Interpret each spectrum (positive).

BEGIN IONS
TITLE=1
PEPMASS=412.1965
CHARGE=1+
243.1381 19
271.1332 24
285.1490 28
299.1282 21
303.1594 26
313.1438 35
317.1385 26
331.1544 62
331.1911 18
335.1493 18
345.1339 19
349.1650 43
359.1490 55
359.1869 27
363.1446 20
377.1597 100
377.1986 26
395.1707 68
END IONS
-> C20H30NO8+; most likely C20H26O8 as [M+NH4]+. No structure assigned. Estimated probability 0.99. It comes off at 6.2 min.
Annotated peaks: 243.1381 C16H19O2+; 271.1332 C17H19O3+; 285.1490 C18H21O3+; 299.1282 C18H19O4+; 303.1594 C18H23O4+; 313.1438 C19H21O4+ (loss of CH9NO4); 317.1385 C18H21O5+ (loss of C2H9NO3); 331.1544 C19H23O5+ (loss of CH7NO3); 335.1493 C18H23O6+ (loss of C2H7NO2); 345.1339 C19H21O6+ (loss of CH9NO2); 349.1650 C19H25O6+ (loss of CH5NO2); 359.1490 C20H23O6+ (loss of 2 H2O + NH3); 363.1446 C19H23O7+ (loss of CH7NO); 377.1597 C20H25O7+ (loss of H2O + NH3); 395.1707 C20H27O8+ (loss of NH3)

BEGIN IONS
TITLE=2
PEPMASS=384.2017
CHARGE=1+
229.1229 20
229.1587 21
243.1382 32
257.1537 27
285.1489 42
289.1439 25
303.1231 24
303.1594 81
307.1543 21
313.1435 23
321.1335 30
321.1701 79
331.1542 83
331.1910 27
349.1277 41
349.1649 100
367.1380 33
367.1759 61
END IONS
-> C19H30NO7+; most likely C19H26O7 as [M+NH4]+. No structure assigned. Estimated probability 0.98. It comes off at 6.2 min.
Annotated peaks: 229.1587 C16H21O+; 243.1382 C16H19O2+; 257.1537 C17H21O2+; 285.1489 C18H21O3+ (loss of CH9NO4); 289.1439 C17H21O4+ (loss of C2H9NO3); 303.1231 C17H19O5+ (loss of C2H11NO2); 303.1594 C18H23O4+ (loss of CH7NO3); 307.1543 C17H23O5+ (loss of C2H7NO2); 313.1435 C19H21O4+ (loss of H9NO3); 321.1335 C17H21O6+ (loss of C2H9NO); 321.1701 C18H25O5+ (loss of CH5NO2); 331.1542 C19H23O5+ (loss of 2 H2O + NH3); 349.1649 C19H25O6+ (loss of H2O + NH3); 367.1759 C19H27O7+ (loss of NH3)

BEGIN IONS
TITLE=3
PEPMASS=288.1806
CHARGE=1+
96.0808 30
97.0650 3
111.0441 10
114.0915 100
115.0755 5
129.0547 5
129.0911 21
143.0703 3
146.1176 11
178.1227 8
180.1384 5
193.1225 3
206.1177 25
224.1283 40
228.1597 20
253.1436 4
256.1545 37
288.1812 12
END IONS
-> The ion is C14H26NO5+. Class: Fatty Acyls. Estimated probability 1.00. It comes off at 6.2 min.
Annotated peaks: 96.0808 C6H10N+; 111.0441 C6H7O2+; 114.0915 C6H12NO+; 115.0755 C6H11O2+; 129.0547 C6H9O3+; 129.0911 C7H13O2+; 146.1176 C7H16NO2+; 178.1227 C11H16NO+; 180.1384 C11H18NO+; 206.1177 C12H16NO2+ (loss of C2H10O3); 224.1283 C12H18NO3+ (loss of C2H8O2); 228.1597 C12H22NO3+ (loss of C2H4O2); 256.1545 C13H22NO4+ (loss of CH4O); 288.1812 precursor

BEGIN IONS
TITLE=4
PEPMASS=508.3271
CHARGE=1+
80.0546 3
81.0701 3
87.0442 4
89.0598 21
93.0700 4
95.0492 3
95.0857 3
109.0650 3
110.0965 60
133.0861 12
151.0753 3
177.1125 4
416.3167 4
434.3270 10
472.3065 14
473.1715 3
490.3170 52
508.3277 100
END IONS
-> The ion is C28H46NO7+. Estimated probability 1.00. It comes off at 6.2 min.
Annotated peaks: 81.0701 C6H9+; 87.0442 C4H7O2+; 93.0700 C7H9+; 95.0492 C6H7O+; 95.0857 C7H11+; 109.0650 C7H9O+; 110.0965 C7H12N+; 151.0753 C9H11O2+; 416.3167 C26H42NO3+ (loss of C2H4O4); 434.3270 C26H44NO4+ (loss of C2H2O3); 472.3065 C28H42NO5+ (loss of 2 H2O); 490.3170 C28H44NO6+ (loss of H2O); 508.3277 precursor

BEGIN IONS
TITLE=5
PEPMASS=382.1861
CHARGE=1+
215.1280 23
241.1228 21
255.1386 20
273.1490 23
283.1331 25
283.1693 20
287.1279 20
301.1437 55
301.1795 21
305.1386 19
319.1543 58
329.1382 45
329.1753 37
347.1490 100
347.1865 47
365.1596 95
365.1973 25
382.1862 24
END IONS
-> The ion is C19H28NO7+. Estimated probability 1.00. It comes off at 6.3 min.
Annotated peaks: 215.1280 C11H19O4+; 241.1228 C16H17O2+; 255.1386 C17H19O2+; 273.1490 C17H21O3+; 283.1331 C18H19O3+ (loss of CH9NO4); 287.1279 C17H19O4+ (loss of C2H9NO3); 301.1437 C18H21O4+ (loss of CH7NO3); 305.1386 C17H21O5+ (loss of C2H7NO2); 319.1543 C18H23O5+ (loss of CH5NO2); 329.1382 C19H21O5+ (loss of 2 H2O + NH3); 347.1490 C19H23O6+ (loss of H2O + NH3); 365.1596 C19H25O7+ (loss of NH3); 382.1862 precursor

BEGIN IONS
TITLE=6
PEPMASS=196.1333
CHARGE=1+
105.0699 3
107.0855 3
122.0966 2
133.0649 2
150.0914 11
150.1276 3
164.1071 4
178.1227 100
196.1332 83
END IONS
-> The ion is C11H18NO2+. Estimated probability 1.00. It comes off at 6.3 min.
Annotated peaks: 150.0914 C9H12NO+ (loss of C2H6O); 178.1227 C11H16NO+ (loss of H2O); 196.1332 precursor

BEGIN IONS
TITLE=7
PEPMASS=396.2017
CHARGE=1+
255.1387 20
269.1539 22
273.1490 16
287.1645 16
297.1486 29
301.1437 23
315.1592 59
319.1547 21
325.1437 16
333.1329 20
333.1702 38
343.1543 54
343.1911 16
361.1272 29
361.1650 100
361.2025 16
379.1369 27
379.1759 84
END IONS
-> C20H30NO7+; most likely C20H26O7 as [M+NH4]+. No structure assigned. Estimated probability 0.99. It comes off at 6.3 min.
Annotated peaks: 255.1387 C17H19O2+; 269.1539 C18H21O2+; 273.1490 C17H21O3+; 287.1645 C18H23O3+; 297.1486 C19H21O3+ (loss of CH9NO4); 301.1437 C18H21O4+ (loss of C2H9NO3); 315.1592 C19H23O4+ (loss of CH7NO3); 319.1547 C18H23O5+ (loss of C2H7NO2); 325.1437 C20H21O4+ (loss of H9NO3); 333.1329 C18H21O6+ (loss of C2H9NO); 333.1702 C19H25O5+ (loss of CH5NO2); 343.1543 C20H23O5+ (loss of 2 H2O + NH3); 361.1650 C20H25O6+ (loss of H2O + NH3); 379.1759 C20H27O7+ (loss of NH3)

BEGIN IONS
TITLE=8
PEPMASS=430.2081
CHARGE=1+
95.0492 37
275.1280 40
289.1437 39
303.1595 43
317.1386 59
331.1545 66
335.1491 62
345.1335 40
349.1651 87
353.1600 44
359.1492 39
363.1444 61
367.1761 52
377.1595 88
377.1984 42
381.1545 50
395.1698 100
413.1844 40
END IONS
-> C20H32NO9+; most likely C20H28O9 as [M+NH4]+. No structure assigned. Estimated probability 0.98. It comes off at 6.3 min.
Annotated peaks: 95.0492 C6H7O+; 289.1437 C17H21O4+; 303.1595 C18H23O4+; 317.1386 C18H21O5+; 331.1545 C19H23O5+ (loss of CH9NO4); 335.1491 C18H23O6+ (loss of C2H9NO3); 345.1335 C19H21O6+ (loss of CH11NO3); 349.1651 C19H25O6+ (loss of CH7NO3); 353.1600 C18H25O7+ (loss of C2H7NO2); 359.1492 C20H23O6+ (loss of H9NO3); 363.1444 C19H23O7+ (loss of CH9NO2); 367.1761 C19H27O7+ (loss of CH5NO2); 377.1595 C20H25O7+ (loss of 2 H2O + NH3); 381.1545 C19H25O8+ (loss of CH7NO); 395.1698 C20H27O8+ (loss of H2O + NH3)

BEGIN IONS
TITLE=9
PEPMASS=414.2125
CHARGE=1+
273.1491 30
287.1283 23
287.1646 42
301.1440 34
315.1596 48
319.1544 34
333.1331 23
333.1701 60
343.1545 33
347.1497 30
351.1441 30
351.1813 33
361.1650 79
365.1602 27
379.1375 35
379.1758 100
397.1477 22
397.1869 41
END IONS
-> C20H32NO8+; most likely C20H28O8 as [M+NH4]+. No structure assigned. Estimated probability 0.95. It comes off at 6.4 min.
Annotated peaks: 273.1491 C17H21O3+; 287.1283 C17H19O4+; 287.1646 C18H23O3+; 301.1440 C18H21O4+; 315.1596 C19H23O4+ (loss of CH9NO4); 319.1544 C18H23O5+ (loss of C2H9NO3); 333.1331 C18H21O6+ (loss of C2H11NO2); 333.1701 C19H25O5+ (loss of CH7NO3); 343.1545 C20H23O5+ (loss of H9NO3); 347.1497 C19H23O6+ (loss of CH9NO2); 351.1441 C18H23O7+ (loss of C2H9NO); 351.1813 C19H27O6+ (loss of CH5NO2); 361.1650 C20H25O6+ (loss of 2 H2O + NH3); 365.1602 C19H25O7+ (loss of CH7NO); 379.1758 C20H27O7+ (loss of H2O + NH3); 397.1869 C20H29O8+ (loss of NH3)

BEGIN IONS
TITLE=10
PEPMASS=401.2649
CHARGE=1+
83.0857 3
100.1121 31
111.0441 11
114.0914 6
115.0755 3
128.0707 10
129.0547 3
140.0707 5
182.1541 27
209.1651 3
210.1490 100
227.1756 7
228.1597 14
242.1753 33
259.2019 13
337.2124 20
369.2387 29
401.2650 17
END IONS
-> C20H37N2O6+; most likely C20H36N2O6 as [M+H]+. No structure assigned. Class: Fatty Acyls. Estimated probability 1.00. It comes off at 6.4 min.
Annotated peaks: 100.1121 C6H14N+; 111.0441 C6H7O2+; 114.0914 C6H12NO+; 128.0707 C6H10NO2+; 140.0707 C7H10NO2+; 182.1541 C11H20NO+; 210.1490 C12H20NO2+; 227.1756 C12H23N2O2+; 228.1597 C12H22NO3+; 242.1753 C13H24NO3+; 259.2019 C13H27N2O3+; 337.2124 C18H29N2O4+ (loss of C2H8O2); 369.2387 C19H33N2O5+ (loss of CH4O); 401.2650 precursor
Chance of each structure for C20H36N2O6 [M+H]+: COC(=O)CCCCC(=O)NCCCCCCNC(=O)CCCCC(=O)OC 0.24; O=C(O)CCCCCC(=O)NCCCCCCNC(=O)CCCCCC(=O)O 0.03; none of these 0.73

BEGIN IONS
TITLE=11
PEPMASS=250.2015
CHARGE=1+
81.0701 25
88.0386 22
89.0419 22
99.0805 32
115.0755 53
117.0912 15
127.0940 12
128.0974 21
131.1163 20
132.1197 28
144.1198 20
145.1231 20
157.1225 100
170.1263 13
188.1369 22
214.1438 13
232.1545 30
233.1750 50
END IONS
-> The ion is C12H28NO4+. Estimated probability 0.99. It comes off at 6.4 min.
Annotated peaks: 81.0701 C6H9+; 99.0805 C6H11O+; 115.0755 C6H11O2+; 117.0912 C6H13O2+; 145.1231 C8H17O2+; 157.1225 C9H17O2+ (loss of C3H11NO2); 233.1750 C12H25O4+ (loss of NH3)

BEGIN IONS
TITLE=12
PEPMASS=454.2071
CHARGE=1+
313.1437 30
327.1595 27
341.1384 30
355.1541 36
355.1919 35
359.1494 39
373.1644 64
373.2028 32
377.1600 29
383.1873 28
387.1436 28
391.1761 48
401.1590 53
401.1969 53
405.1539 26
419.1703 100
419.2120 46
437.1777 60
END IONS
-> C22H32NO9+; most likely C22H28O9 as [M+NH4]+. No structure assigned. Estimated probability 0.96. It comes off at 6.4 min.
Annotated peaks: 313.1437 C19H21O4+; 327.1595 C20H23O4+; 341.1384 C20H21O5+; 355.1541 C21H23O5+ (loss of CH9NO4); 359.1494 C20H23O6+ (loss of C2H9NO3); 373.1644 C21H25O6+ (loss of CH7NO3); 377.1600 C20H25O7+ (loss of C2H7NO2); 387.1436 C21H23O7+ (loss of CH9NO2); 391.1761 C21H27O7+ (loss of CH5NO2); 401.1590 C22H25O7+ (loss of 2 H2O + NH3); 405.1539 C21H25O8+ (loss of CH7NO); 419.1703 C22H27O8+ (loss of H2O + NH3)

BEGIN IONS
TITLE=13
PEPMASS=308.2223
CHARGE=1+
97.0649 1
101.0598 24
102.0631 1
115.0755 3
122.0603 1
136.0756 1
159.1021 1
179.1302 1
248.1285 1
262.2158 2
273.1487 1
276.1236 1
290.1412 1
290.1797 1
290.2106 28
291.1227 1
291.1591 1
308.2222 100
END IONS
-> C18H30NO3+; most likely C18H29NO3 as [M+H]+. No structure assigned. Estimated probability 0.88. It comes off at 6.4 min.
Annotated peaks: 97.0649 C6H9O+; 101.0598 C5H9O2+; 115.0755 C6H11O2+; 136.0756 C8H10NO+; 262.2158 C17H28NO+ (loss of CH2O2); 290.2106 C18H28NO2+ (loss of H2O); 308.2222 precursor

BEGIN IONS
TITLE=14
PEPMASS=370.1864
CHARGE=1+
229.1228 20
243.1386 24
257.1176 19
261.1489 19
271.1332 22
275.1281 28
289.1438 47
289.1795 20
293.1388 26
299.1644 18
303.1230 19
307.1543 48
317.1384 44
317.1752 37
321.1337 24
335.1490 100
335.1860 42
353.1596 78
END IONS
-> C18H28NO7+; most likely C18H24O7 as [M+NH4]+. No structure assigned. Estimated probability 0.99. It comes off at 6.4 min.
Annotated peaks: 229.1228 C15H17O2+; 243.1386 C16H19O2+; 257.1176 C16H17O3+; 261.1489 C16H21O3+; 271.1332 C17H19O3+ (loss of CH9NO4); 275.1281 C16H19O4+ (loss of C2H9NO3); 289.1438 C17H21O4+ (loss of CH7NO3); 293.1388 C16H21O5+ (loss of C2H7NO2); 303.1230 C17H19O5+ (loss of CH9NO2); 307.1543 C17H23O5+ (loss of CH5NO2); 317.1384 C18H21O5+ (loss of 2 H2O + NH3); 321.1337 C17H21O6+ (loss of CH7NO); 335.1490 C18H23O6+ (loss of H2O + NH3); 353.1596 C18H25O7+ (loss of NH3)

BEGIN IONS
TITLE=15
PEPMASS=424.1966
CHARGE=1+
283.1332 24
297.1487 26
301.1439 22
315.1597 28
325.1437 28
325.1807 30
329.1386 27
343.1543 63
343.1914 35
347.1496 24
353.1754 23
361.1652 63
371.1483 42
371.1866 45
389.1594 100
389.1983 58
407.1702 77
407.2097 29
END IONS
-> C21H30NO8+; most likely C21H26O8 as [M+NH4]+. No structure assigned. Estimated probability 0.90. It comes off at 6.5 min.
Annotated peaks: 283.1332 C18H19O3+; 297.1487 C19H21O3+; 301.1439 C18H21O4+; 315.1597 C19H23O4+; 325.1437 C20H21O4+ (loss of CH9NO4); 329.1386 C19H21O5+ (loss of C2H9NO3); 343.1543 C20H23O5+ (loss of CH7NO3); 347.1496 C19H23O6+ (loss of C2H7NO2); 361.1652 C20H25O6+ (loss of CH5NO2); 371.1483 C21H23O6+ (loss of 2 H2O + NH3); 389.1594 C21H25O7+ (loss of H2O + NH3); 407.1702 C21H27O8+ (loss of NH3)

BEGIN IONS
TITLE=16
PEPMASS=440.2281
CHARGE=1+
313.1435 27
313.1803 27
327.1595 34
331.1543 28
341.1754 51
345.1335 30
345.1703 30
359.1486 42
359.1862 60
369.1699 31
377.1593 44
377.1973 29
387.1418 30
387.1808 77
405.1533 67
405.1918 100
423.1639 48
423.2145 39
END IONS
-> C22H34NO8+; most likely C22H30O8 as [M+NH4]+. No structure assigned. Estimated probability 0.96. It comes off at 6.5 min.
Annotated peaks: 313.1435 C19H21O4+; 313.1803 C20H25O3+; 327.1595 C20H23O4+; 331.1543 C19H23O5+; 341.1754 C21H25O4+ (loss of CH9NO4); 345.1335 C19H21O6+ (loss of C3H13NO2); 345.1703 C20H25O5+ (loss of C2H9NO3); 359.1486 C20H23O6+ (loss of C2H11NO2); 359.1862 C21H27O5+ (loss of CH7NO3); 369.1699 C22H25O5+ (loss of H9NO3); 377.1593 C20H25O7+ (loss of C2H9NO); 377.1973 C21H29O6+ (loss of CH5NO2); 387.1808 C22H27O6+ (loss of 2 H2O + NH3); 405.1918 C22H29O7+ (loss of H2O + NH3)

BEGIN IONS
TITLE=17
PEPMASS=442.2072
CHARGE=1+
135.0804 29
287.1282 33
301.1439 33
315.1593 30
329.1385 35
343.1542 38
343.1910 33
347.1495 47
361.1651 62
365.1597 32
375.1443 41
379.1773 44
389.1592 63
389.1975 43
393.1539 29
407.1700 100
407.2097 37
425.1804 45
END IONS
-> C21H32NO9+; most likely C21H28O9 as [M+NH4]+. No structure assigned. Estimated probability 0.97. It comes off at 6.5 min.
Annotated peaks: 135.0804 C9H11O+; 301.1439 C18H21O4+; 315.1593 C19H23O4+; 329.1385 C19H21O5+; 343.1542 C20H23O5+ (loss of CH9NO4); 347.1495 C19H23O6+ (loss of C2H9NO3); 361.1651 C20H25O6+ (loss of CH7NO3); 365.1597 C19H25O7+ (loss of C2H7NO2); 375.1443 C20H23O7+ (loss of CH9NO2); 389.1592 C21H25O7+ (loss of 2 H2O + NH3); 393.1539 C20H25O8+ (loss of CH7NO); 407.1700 C21H27O8+ (loss of H2O + NH3); 425.1804 C21H29O9+ (loss of NH3)

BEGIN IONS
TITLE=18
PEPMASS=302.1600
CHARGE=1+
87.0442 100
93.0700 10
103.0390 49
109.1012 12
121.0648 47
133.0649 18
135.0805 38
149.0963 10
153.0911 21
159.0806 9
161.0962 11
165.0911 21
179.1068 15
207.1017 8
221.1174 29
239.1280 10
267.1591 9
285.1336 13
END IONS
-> C14H24NO6+; most likely C14H20O6 as [M+NH4]+. No structure assigned. Estimated probability 0.95. It comes off at 6.5 min.
Annotated peaks: 87.0442 C4H7O2+; 93.0700 C7H9+; 103.0390 C4H7O3+; 109.1012 C8H13+; 121.0648 C8H9O+; 133.0649 C9H9O+; 135.0805 C9H11O+; 149.0963 C10H13O+; 153.0911 C9H13O2+; 159.0806 C11H11O+; 161.0962 C11H13O+; 165.0911 C10H13O2+; 179.1068 C11H15O2+; 207.1017 C12H15O3+ (loss of C2H9NO3); 221.1174 C13H17O3+ (loss of CH7NO3); 239.1280 C13H19O4+ (loss of CH5NO2); 285.1336 C14H21O6+ (loss of NH3)

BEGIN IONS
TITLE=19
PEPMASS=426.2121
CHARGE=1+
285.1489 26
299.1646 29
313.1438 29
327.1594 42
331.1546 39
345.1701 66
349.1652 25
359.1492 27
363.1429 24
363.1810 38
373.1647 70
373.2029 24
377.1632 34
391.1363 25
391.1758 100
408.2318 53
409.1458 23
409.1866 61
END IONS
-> C21H32NO8+; most likely C21H28O8 as [M+NH4]+. No structure assigned. Estimated probability 0.95. It comes off at 6.6 min.
Annotated peaks: 285.1489 C18H21O3+; 299.1646 C19H23O3+; 313.1438 C19H21O4+; 327.1594 C20H23O4+ (loss of CH9NO4); 331.1546 C19H23O5+ (loss of C2H9NO3); 345.1701 C20H25O5+ (loss of CH7NO3); 349.1652 C19H25O6+ (loss of C2H7NO2); 359.1492 C20H23O6+ (loss of CH9NO2); 363.1429 C19H23O7+ (loss of C2H9NO); 363.1810 C20H27O6+ (loss of CH5NO2); 373.1647 C21H25O6+ (loss of 2 H2O + NH3); 391.1758 C21H27O7+ (loss of H2O + NH3); 409.1866 C21H29O8+ (loss of NH3)

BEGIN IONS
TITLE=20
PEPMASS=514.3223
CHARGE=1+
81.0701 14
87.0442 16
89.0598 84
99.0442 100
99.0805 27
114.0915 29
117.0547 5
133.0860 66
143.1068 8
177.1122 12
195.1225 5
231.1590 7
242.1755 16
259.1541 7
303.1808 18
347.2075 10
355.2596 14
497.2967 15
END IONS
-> The ion is C23H48NO11+. Estimated probability 0.99. It comes off at 6.6 min.
Annotated peaks: 81.0701 C6H9+; 87.0442 C4H7O2+; 89.0598 C4H9O2+; 99.0442 C5H7O2+; 99.0805 C6H11O+; 117.0547 C5H9O3+; 133.0860 C6H13O3+; 143.1068 C8H15O2+; 177.1122 C8H17O4+; 195.1225 C8H19O5+; 231.1590 C12H23O4+; 242.1755 C13H24NO3+; 259.1541 C13H23O5+; 497.2967 C23H45O11+ (loss of NH3)

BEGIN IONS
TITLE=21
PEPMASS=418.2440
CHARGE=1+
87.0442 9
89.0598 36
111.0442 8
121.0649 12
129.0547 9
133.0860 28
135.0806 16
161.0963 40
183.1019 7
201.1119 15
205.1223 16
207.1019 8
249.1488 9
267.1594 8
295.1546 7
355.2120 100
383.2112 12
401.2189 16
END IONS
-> C20H36NO8+; most likely C20H32O8 as [M+NH4]+. No structure assigned. Estimated probability 0.95. It comes off at 6.6 min.
Annotated peaks: 87.0442 C4H7O2+; 89.0598 C4H9O2+; 111.0442 C6H7O2+; 121.0649 C8H9O+; 129.0547 C6H9O3+; 133.0860 C6H13O3+; 135.0806 C9H11O+; 161.0963 C11H13O+; 183.1019 C10H15O3+; 201.1119 C10H17O4+; 205.1223 C13H17O2+; 207.1019 C12H15O3+; 267.1594 C15H23O4+; 355.2120 C19H31O6+ (loss of CH5NO2)

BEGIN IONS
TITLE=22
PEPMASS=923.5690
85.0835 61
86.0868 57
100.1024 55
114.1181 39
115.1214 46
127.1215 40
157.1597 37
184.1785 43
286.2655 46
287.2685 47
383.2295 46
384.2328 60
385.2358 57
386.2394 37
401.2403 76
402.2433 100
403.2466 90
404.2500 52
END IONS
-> No annotation. It comes off at 6.6 min.

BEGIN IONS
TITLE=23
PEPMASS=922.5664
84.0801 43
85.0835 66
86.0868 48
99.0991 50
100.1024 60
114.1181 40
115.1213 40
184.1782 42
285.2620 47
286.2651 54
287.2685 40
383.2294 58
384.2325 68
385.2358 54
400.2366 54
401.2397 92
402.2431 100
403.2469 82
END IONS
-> No annotation. It comes off at 6.6 min.

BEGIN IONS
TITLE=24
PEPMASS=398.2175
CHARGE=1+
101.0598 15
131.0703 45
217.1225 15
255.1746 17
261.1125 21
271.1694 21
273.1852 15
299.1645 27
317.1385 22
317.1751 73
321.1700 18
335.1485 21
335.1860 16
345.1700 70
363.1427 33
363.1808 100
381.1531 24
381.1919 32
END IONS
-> C20H32NO7+; most likely C20H28O7 as [M+NH4]+. No structure assigned. Estimated probability 0.97. It comes off at 6.6 min.
Annotated peaks: 101.0598 C5H9O2+; 131.0703 C6H11O3+; 217.1225 C14H17O2+; 255.1746 C18H23O+; 271.1694 C18H23O2+; 273.1852 C18H25O2+; 299.1645 C19H23O3+ (loss of CH9NO4); 317.1385 C18H21O5+ (loss of C2H11NO2); 317.1751 C19H25O4+ (loss of CH7NO3); 321.1700 C18H25O5+ (loss of C2H7NO2); 335.1485 C18H23O6+ (loss of C2H9NO); 335.1860 C19H27O5+ (loss of CH5NO2); 345.1700 C20H25O5+ (loss of 2 H2O + NH3); 363.1808 C20H27O6+ (loss of H2O + NH3); 381.1919 C20H29O7+ (loss of NH3)

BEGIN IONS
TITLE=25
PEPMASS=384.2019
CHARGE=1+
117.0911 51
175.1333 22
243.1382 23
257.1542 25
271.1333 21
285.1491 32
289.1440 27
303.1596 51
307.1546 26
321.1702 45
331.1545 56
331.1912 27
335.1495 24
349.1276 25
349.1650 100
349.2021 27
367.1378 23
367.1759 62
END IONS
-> C19H30NO7+; most likely C19H26O7 as [M+NH4]+. No structure assigned. Estimated probability 0.95. It comes off at 6.6 min.
Annotated peaks: 117.0911 C6H13O2+; 175.1333 C9H19O3+; 243.1382 C16H19O2+; 257.1542 C17H21O2+; 271.1333 C17H19O3+; 285.1491 C18H21O3+ (loss of CH9NO4); 289.1440 C17H21O4+ (loss of C2H9NO3); 303.1596 C18H23O4+ (loss of CH7NO3); 307.1546 C17H23O5+ (loss of C2H7NO2); 321.1702 C18H25O5+ (loss of CH5NO2); 331.1545 C19H23O5+ (loss of 2 H2O + NH3); 335.1495 C18H23O6+ (loss of CH7NO); 349.1650 C19H25O6+ (loss of H2O + NH3); 367.1759 C19H27O7+ (loss of NH3)

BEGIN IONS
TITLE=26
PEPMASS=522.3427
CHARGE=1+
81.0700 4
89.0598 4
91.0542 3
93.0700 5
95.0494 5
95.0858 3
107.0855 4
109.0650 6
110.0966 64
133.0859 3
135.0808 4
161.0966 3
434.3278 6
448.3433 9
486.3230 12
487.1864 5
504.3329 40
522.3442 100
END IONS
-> The ion is C29H48NO7+. Estimated probability 1.00. It comes off at 6.6 min.
Annotated peaks: 81.0700 C6H9+; 91.0542 C7H7+; 93.0700 C7H9+; 95.0494 C6H7O+; 95.0858 C7H11+; 107.0855 C8H11+; 109.0650 C7H9O+; 110.0966 C7H12N+; 135.0808 C9H11O+; 161.0966 C11H13O+; 434.3278 C26H44NO4+ (loss of C3H4O3); 448.3433 C27H46NO4+ (loss of C2H2O3); 486.3230 C29H44NO5+ (loss of 2 H2O); 504.3329 C29H46NO6+ (loss of H2O); 522.3442 precursor

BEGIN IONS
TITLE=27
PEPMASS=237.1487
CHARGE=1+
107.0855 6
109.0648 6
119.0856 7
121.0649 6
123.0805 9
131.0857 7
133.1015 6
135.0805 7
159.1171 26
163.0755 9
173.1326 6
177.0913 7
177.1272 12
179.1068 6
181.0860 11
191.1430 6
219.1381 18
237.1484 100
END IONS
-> C14H21O3+; most likely C14H20O3 as [M+H]+. No structure assigned. Estimated probability 0.88. It comes off at 6.7 min.
Annotated peaks: 107.0855 C8H11+; 109.0648 C7H9O+; 119.0856 C9H11+; 121.0649 C8H9O+; 123.0805 C8H11O+; 131.0857 C10H11+; 133.1015 C10H13+; 135.0805 C9H11O+; 159.1171 C12H15+ (loss of C2H6O3); 163.0755 C10H11O2+ (loss of C4H10O); 173.1326 C13H17+ (loss of CH2O2 + H2O); 177.0913 C11H13O2+ (loss of C3H8O); 177.1272 C12H17O+ (loss of C2H4O2); 179.1068 C11H15O2+ (loss of C3H6O); 181.0860 C10H13O3+ (loss of C4H8); 191.1430 C13H19O+ (loss of CH2O2); 219.1381 C14H19O2+ (loss of H2O); 237.1484 precursor

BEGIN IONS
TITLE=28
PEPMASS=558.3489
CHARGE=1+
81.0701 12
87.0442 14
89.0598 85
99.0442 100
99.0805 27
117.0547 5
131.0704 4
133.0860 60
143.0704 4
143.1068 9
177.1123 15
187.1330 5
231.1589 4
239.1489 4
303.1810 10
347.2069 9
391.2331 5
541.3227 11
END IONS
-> C25H52NO12+; most likely C25H48O12 as [M+NH4]+. No structure assigned. Estimated probability 0.99. It comes off at 6.7 min.
Annotated peaks: 81.0701 C6H9+; 87.0442 C4H7O2+; 89.0598 C4H9O2+; 99.0442 C5H7O2+; 99.0805 C6H11O+; 117.0547 C5H9O3+; 133.0860 C6H13O3+; 143.1068 C8H15O2+; 177.1123 C8H17O4+; 187.1330 C10H19O3+; 231.1589 C12H23O4+; 303.1810 C15H27O6+; 541.3227 C25H49O12+ (loss of NH3)

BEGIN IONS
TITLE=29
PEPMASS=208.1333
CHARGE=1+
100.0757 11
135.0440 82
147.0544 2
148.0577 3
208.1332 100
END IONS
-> The ion is C12H18NO2+. Class: Benzene and substituted derivatives. Estimated probability 1.00. It comes off at 6.7 min.
Annotated peaks: 100.0757 C5H10NO+; 135.0440 C8H7O2+ (loss of C4H11N); 208.1332 precursor

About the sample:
Source given for the study: environmental samples
Instrument: Q Exactive
Study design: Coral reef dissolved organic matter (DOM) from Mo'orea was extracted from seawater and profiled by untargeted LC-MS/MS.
Material: seawater DOM (PPL extract)
Method: Q Exactive LC-MS/MS, PPL extract
Setting: coral reef, Mo'orea
Study: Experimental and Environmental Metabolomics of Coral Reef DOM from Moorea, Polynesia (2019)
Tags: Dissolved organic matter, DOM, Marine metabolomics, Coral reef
